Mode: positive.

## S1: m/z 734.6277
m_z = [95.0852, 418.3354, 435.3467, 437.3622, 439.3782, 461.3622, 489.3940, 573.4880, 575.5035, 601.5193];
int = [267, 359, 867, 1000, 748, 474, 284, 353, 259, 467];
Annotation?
Fragments: 439.3782 C27H51O4+, 437.3622 C27H49O4+, 435.3467 C27H47O4+. Lipid: TG 42:3 (C45H80O6, [M+NH4]+). Sum composition; the individual chains are not resolved. Retention time: 1489 s.

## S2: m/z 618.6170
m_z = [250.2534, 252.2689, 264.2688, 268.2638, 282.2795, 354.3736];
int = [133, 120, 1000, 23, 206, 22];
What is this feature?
Level 3: Cer 18:1;O2/23:0 | C41H81NO3 | [M+H-H2O]+. Retention time: 1490 s.

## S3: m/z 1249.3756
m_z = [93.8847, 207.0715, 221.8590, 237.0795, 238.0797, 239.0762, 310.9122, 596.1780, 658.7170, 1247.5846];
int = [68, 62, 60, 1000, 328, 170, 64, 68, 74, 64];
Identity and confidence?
Unknown. Retention time: 1491 s.

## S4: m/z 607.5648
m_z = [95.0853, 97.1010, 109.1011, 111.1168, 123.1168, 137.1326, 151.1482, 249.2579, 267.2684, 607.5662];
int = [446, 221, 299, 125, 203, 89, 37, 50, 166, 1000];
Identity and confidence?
Ion formula C39H75O4+; adduct and structure open. Class: Glycerolipids. Estimated probability 1.00. Retention time: 1499 s.

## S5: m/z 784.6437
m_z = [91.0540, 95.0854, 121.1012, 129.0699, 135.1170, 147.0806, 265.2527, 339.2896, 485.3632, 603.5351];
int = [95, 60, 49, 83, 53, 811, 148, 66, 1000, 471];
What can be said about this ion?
Ion C49H86NO6+, likely [M+NH4]+ of C49H82O6; structure open. Estimated probability 0.96. Retention time: 1503 s.
Chance of each structure for C49H82O6 [M+NH4]+: 0.11 CCCCCCCCC=CCCCCCCCC(=O)OCC(COC(=O)CCCc1ccccc1)OC(=O)CCCCCCCC=CCCCCCCCC (in silico) | 0.06 CCCCCCCCC=CCCCCCCCC(=O)OCC(COC(=O)CCCCCCCC=CCCCCCCCC)OC(=O)CCCc1ccccc1 (in silico) | 0.83 something else

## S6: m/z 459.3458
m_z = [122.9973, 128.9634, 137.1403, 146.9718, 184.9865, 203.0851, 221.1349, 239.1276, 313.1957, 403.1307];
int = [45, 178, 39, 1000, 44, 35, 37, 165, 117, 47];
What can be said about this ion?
No confident match or formula. Retention time: 1503 s.

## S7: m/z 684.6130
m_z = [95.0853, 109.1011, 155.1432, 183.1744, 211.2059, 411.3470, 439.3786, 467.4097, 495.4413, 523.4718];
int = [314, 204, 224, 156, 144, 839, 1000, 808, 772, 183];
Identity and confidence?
Lipid: TG 38:0 (C41H78O6, [M+NH4]+). Retention time: 1509 s.

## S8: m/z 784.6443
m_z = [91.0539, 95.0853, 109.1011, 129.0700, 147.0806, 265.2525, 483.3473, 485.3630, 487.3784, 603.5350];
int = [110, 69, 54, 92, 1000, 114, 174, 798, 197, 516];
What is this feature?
Ion C49H86NO6+, likely [M+NH4]+ of C49H82O6; structure open. Estimated probability 0.96. Retention time: 1510 s.
Chance of each structure for C49H82O6 [M+NH4]+: 0.11 CCCCCCCCC=CCCCCCCCC(=O)OCC(COC(=O)CCCc1ccccc1)OC(=O)CCCCCCCC=CCCCCCCCC (in silico) | 0.06 CCCCCCCCC=CCCCCCCCC(=O)OCC(COC(=O)CCCCCCCC=CCCCCCCCC)OC(=O)CCCc1ccccc1 (in silico) | 0.83 something else

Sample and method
Sample origin: Homo sapiens
Instrument: LTQ Velos ETD
Method: LC-MS/MS lipidomics positive mode
Material: blood plasma
Clinical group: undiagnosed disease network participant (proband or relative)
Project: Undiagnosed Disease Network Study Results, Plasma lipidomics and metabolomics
